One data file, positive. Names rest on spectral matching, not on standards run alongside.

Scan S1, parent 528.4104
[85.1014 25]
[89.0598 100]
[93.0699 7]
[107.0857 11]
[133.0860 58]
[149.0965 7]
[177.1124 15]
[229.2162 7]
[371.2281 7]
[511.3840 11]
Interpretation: Likely formula C26H54O9 ([M+NH4]+, ion C26H58NO9+). Likely class: Organooxygen compounds. (p = 0.98). Retention 10.4 min.
Peak formulas, by exact mass: 85.1014: C6H13+; 89.0598: C4H9O2+; 93.0699: C7H9+; 107.0857: C8H11+; 133.0860: C6H13O3+; 149.0965: C10H13O+; 177.1124: C8H17O4+; 229.2162: C14H29O2+; 371.2281: C16H35O9+; 511.3840: C26H55O9+
Candidates for C26H54O9 [M+NH4]+, with the chance of each: CCCCCCCCCCOCCOCCOCCOCCOCCOCCOCCOCCO, p=0.46; CC(C)CCCCCCCOCCOCCOCCOCCOCCOCCOCCOCCO, p=0.05; something else, p=0.49

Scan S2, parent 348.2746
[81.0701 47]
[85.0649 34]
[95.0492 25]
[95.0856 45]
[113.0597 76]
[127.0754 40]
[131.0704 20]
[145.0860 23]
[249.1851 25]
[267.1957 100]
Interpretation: Likely formula C18H34O5 ([M+NH4]+, ion C18H38NO5+). (p = 0.94). Retention 10.4 min.
Peak formulas, by exact mass: 81.0701: C6H9+; 85.0649: C5H9O+; 95.0492: C6H7O+; 95.0856: C7H11+; 113.0597: C6H9O2+; 127.0754: C7H11O2+; 131.0704: C6H11O3+; 145.0860: C7H13O3+; 249.1851: C16H25O2+; 267.1957: C16H27O3+

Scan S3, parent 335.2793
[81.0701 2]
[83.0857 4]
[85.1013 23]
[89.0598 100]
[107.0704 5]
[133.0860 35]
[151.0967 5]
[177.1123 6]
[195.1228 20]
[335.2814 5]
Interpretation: Likely formula C18H38O5 ([M+H]+, ion C18H39O5+). Likely class: Organooxygen compounds. (p = 0.99). Retention 10.4 min.
Peak formulas, by exact mass: 85.1013: C6H13+; 107.0704: C4H11O3+; 151.0967: C6H15O4+; 195.1228: C8H19O5+; 335.2814: C18H39O5+ precursor
Candidates for C18H38O5 [M+H]+, with the chance of each: 2-[2-[2-(2-decoxyethoxy)ethoxy]ethoxy]ethanol, CCCCCCCCCCOCCOCCOCCOCCO, p=0.30; 2-[2-[2-[2-(3-methylnonoxy)ethoxy]ethoxy]ethoxy]ethanol, CCCCCCC(C)CCOCCOCCOCCOCCO, p=0.07; 2-[2-[2-[2-(8-methylnonoxy)ethoxy]ethoxy]ethoxy]ethanol, CC(C)CCCCCCCOCCOCCOCCOCCO, p=0.06; 2-[2-[2-[2-(7-methylnonoxy)ethoxy]ethoxy]ethoxy]ethanol, CCC(C)CCCCCCOCCOCCOCCOCCO, p=0.03; something else, p=0.54

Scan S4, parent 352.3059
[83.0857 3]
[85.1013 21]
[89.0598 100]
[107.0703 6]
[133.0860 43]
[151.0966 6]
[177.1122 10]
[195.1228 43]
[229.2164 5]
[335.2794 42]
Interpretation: Likely formula C18H38O5 ([M+NH4]+, ion C18H42NO5+). Likely class: Organooxygen compounds. (p = 0.99). Retention 10.4 min.
Peak formulas, by exact mass: 85.1013: C6H13+; 107.0703: C4H11O3+; 151.0966: C6H15O4+; 195.1228: C8H19O5+; 335.2794: C18H39O5+
Candidates for C18H38O5 [M+NH4]+, with the chance of each: 2-[2-[2-(2-decoxyethoxy)ethoxy]ethoxy]ethanol, CCCCCCCCCCOCCOCCOCCOCCO, p=0.37; 2-[2-[2-[2-(8-methylnonoxy)ethoxy]ethoxy]ethoxy]ethanol, CC(C)CCCCCCCOCCOCCOCCOCCO, p=0.05; something else, p=0.58

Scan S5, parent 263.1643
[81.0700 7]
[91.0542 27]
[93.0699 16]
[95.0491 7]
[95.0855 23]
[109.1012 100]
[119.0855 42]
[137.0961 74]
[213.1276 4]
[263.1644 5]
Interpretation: The ion is C16H23O3+. (p = 1.00). Retention 10.5 min.
Peak formulas, by exact mass: 81.0700: C6H9+; 91.0542: C7H7+; 93.0699: C7H9+; 95.0491: C6H7O+; 95.0855: C7H11+; 109.1012: C8H13+; 119.0855: C9H11+; 137.0961: C9H13O+; 263.1644: C16H23O3+ precursor

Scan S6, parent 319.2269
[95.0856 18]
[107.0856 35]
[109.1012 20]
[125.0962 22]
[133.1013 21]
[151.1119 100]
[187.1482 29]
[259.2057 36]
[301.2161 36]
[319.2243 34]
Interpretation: The ion is C20H31O3+. (p = 1.00). Retention 10.5 min.
Peak formulas, by exact mass: 95.0856: C7H11+; 107.0856: C8H11+; 109.1012: C8H13+; 125.0962: C8H13O+; 133.1013: C10H13+; 151.1119: C10H15O+; 187.1482: C14H19+; 259.2057: C18H27O+; 301.2161: C20H29O2+; 319.2243: C20H31O3+ precursor

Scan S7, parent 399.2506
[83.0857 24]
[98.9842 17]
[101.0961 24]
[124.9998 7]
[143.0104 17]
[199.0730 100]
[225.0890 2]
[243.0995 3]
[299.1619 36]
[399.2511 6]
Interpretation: Level 2: Tri(butoxyethyl)phosphate | C18H39O7P | [M+H]+ | CCCCOCCOP(=O)(OCCOCCCC)OCCOCCCC. Class: Organic acids and derivatives / Organic phosphoric acids and derivatives. Retention 10.5 min.
Peak formulas, by exact mass: 83.0857: C6H11+; 98.9842: H4O4P+; 101.0961: C6H13O+; 124.9998: C2H6O4P+; 143.0104: C2H8O5P+; 199.0730: C6H16O5P+; 225.0890: C8H18O5P+; 243.0995: C8H20O6P+; 299.1619: C12H28O6P+; 399.2511: C18H40O7P+ precursor

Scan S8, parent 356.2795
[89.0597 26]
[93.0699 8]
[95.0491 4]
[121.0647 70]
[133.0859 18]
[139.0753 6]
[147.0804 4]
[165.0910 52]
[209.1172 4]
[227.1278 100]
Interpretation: The ion is C20H38NO4+. Likely class: Benzene and substituted derivatives. (p = 1.00). Retention 10.5 min.
Peak formulas, by exact mass: 93.0699: C7H9+; 95.0491: C6H7O+; 121.0647: C8H9O+; 139.0753: C8H11O2+; 147.0804: C10H11O+; 165.0910: C10H13O2+; 227.1278: C12H19O4+

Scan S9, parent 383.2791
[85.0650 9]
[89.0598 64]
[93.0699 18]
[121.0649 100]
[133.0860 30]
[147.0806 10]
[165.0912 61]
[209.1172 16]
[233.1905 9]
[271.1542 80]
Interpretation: The ion is C22H39O5+. Likely class: Benzene and substituted derivatives. (p = 1.00). Retention 10.5 min.
Peak formulas, by exact mass: 85.0650: C5H9O+; 93.0699: C7H9+; 121.0649: C8H9O+; 147.0806: C10H11O+; 165.0912: C10H13O2+; 209.1172: C12H17O3+; 233.1905: C16H25O+; 271.1542: C14H23O5+

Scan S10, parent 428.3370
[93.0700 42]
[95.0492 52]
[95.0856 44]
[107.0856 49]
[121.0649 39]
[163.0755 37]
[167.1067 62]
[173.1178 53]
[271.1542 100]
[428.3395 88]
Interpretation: Ion formula probably C24H46NO5+. (p = 0.84). Retention 10.5 min.
Peak formulas, by exact mass: 93.0700: C7H9+; 95.0492: C6H7O+; 95.0856: C7H11+; 107.0856: C8H11+; 121.0649: C8H9O+; 163.0755: C10H11O2+; 167.1067: C10H15O2+; 173.1178: C9H17O3+; 271.1542: C14H23O5+; 428.3395: C24H46NO5+ precursor

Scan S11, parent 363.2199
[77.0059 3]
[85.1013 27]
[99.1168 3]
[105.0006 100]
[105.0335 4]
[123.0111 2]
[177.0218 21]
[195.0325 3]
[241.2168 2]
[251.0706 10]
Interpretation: Likely formula C18H34O5S ([M+H]+, ion C18H35O5S+). Likely class: Carboxylic acids and derivatives. (p = 0.97). Retention 10.5 min.
Peak formulas, by exact mass: 85.1013: C6H13+; 105.0006: C3H5O2S+; 177.0218: C6H9O4S+
Candidates for C18H34O5S [M+H]+, with the chance of each: CCCCCCCCCCCCOC(=O)CCS(=O)CCC(=O)O (in silico), p=0.12; something else, p=0.88

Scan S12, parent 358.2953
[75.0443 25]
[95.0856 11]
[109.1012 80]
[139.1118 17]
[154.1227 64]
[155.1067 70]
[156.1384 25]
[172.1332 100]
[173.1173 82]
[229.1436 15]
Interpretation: The ion is C20H40NO4+. (p = 0.93). Retention 10.6 min.
Peak formulas, by exact mass: 75.0443: C3H7O2+; 95.0856: C7H11+; 109.1012: C8H13+; 139.1118: C9H15O+; 154.1227: C9H16NO+; 155.1067: C9H15O2+; 156.1384: C9H18NO+; 172.1332: C9H18NO2+; 173.1173: C9H17O3+; 229.1436: C12H21O4+

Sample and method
Source given for the study: environmental samples
Acquired on: Q Exactive
Study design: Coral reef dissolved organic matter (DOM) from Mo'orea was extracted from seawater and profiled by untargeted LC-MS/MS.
Material: seawater DOM (PPL extract)
Setting: coral reef, Mo'orea
Method: Q Exactive LC-MS/MS, PPL extract
Dataset: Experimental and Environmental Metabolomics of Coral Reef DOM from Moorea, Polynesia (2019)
